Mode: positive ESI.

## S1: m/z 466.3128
[157.1024, 11] "C12H13+" / [158.0830, 16] "C7H12NO3+" / [159.1189, 9] "C12H15+" / [183.1172, 10] "C14H15+" / [185.1336, 9] "C14H17+"
[199.1487, 27] "C15H19+" / [201.1637, 9] "C15H21+" / [209.1332, 54] "C16H17+" / [210.1367, 8] / [211.1484, 19] "C16H19+"
[213.1641, 32] "C16H21+" / [223.1485, 8] "C17H19+" / [225.1642, 11] "C17H21+" / [227.1435, 43] "C16H19O+" / [227.1799, 17] "C17H23+"
[228.1463, 9] / [239.1793, 8] "C18H23+" / [241.1589, 8] "C17H21O+" / [241.1960, 13] "C18H25+" / [255.1744, 9]
[293.2263, 8] / [295.2407, 10] / [319.2414, 64] "C24H31+" / [320.2453, 17] / [337.2524, 100] "C24H33O+"
[338.2553, 31] / [412.2838, 78] "C26H38NO3+ (3 H2O lost)" / [413.2863, 29]
Assignment: Level 3: C26H43NO6 | [M+H]+ | glycocholic acid or isomer | CC(CCC(=O)NCC(=O)O)C1CCC2C3C(O)CC4CC(O)CCC4(C)C3CC(O)C12C. Class: Lipids and lipid-like molecules / Steroids and steroid derivatives. RT = 9.8 min

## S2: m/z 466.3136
[157.1025, 12] "C12H13+" / [158.0822, 17] "C7H12NO3+" / [159.1190, 11] "C12H15+" / [171.1183, 9] "C13H15+" / [185.1331, 13] "C14H17+"
[198.1134, 7] / [199.1486, 23] "C15H19+" / [209.1331, 51] "C16H17+" / [211.1484, 17] "C16H19+" / [213.1641, 36] "C16H21+"
[223.1473, 8] "C17H19+" / [225.1649, 11] "C17H21+" / [227.1436, 38] "C16H19O+" / [227.1803, 24] "C17H23+" / [229.1588, 9] "C16H21O+"
[241.1595, 8] "C17H21O+" / [241.1956, 12] "C18H25+" / [243.1743, 9] "C17H23O+" / [293.2273, 8] / [295.2063, 10]
[295.2414, 12] / [309.2578, 9] / [319.2417, 63] "C24H31+" / [320.2449, 17] / [337.2522, 100] "C24H33O+"
[338.2556, 30] / [412.2839, 78] "C26H38NO3+ (3 H2O lost)" / [413.2870, 36]
Assignment: Formula C26H43NO6, ion [M+H]+. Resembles glycocholic acid (C1CC2(C)C(CC1O)CC(O)C1C2CC(O)C2(C)C(C(C)CCC(=O)NCC(=O)O)CCC12) but not peak for peak; possibly an isomer. Compound class: Steroids and steroid derivatives. RT = 9.9 min

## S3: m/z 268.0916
[148.0525, 28] / [149.0602, 52] "C9H9O2+" / [150.0680, 71] / [151.0711, 6] / [159.0567, 8] "C9H7N2O+"
[162.0680, 42] / [173.0601, 6] / [175.0753, 5] / [176.0829, 9] "C9H10N3O+ (C2H4O4 lost)" / [177.0556, 7] "C10H9O3+ (CH5N3O2 lost)"
[178.0621, 100] "C8H8N3O2+ (C3H6O3 lost)" / [179.0668, 10] / [186.0666, 9] "C10H8N3O+ (CH6O4 lost)" / [190.0618, 18] "C9H8N3O2+ (C2H6O3 lost)" / [204.0770, 11] "C10H10N3O2+ (CH2O2 + H2O lost)"
[205.0827, 4] / [208.0726, 30] "C9H10N3O3+ (C2H4O2 lost)" / [211.1082, 7] / [214.0631, 29] "C11H8N3O2+ (3 H2O lost)" / [215.0622, 7]
[232.0721, 13] "C11H10N3O3+ (2 H2O lost)"
Assignment: Likely formula C11H13N3O5 ([M+H]+, ion C11H14N3O5+). RT = 0.7 min.
Chance of each structure for C11H13N3O5 [M+H]+: OCC1OC(c2c[nH]c3c(O)ncnc23)C(O)C1O: 24%; Pyrrolosine, N=c1[nH]cnc2c(C3OC(CO)C(O)C3O)coc12: 21%; other: 55%

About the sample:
Source: Streptomyces
Acquired on: Bruker maXis ESI Quadrupole TOF
Preparation in this study: Strains grown on YPM agar up to 14 days; agar cores extracted with MeOH, SPE (Evolute ABN), C18 UPLC with water/MeOH 0.1% formic acid gradient, Bruker maXis Q-TOF positive ESI, m/z 150-1550.
Material: agar culture extract
Extract: methanol, solid phase extraction
Medium: YPM agar
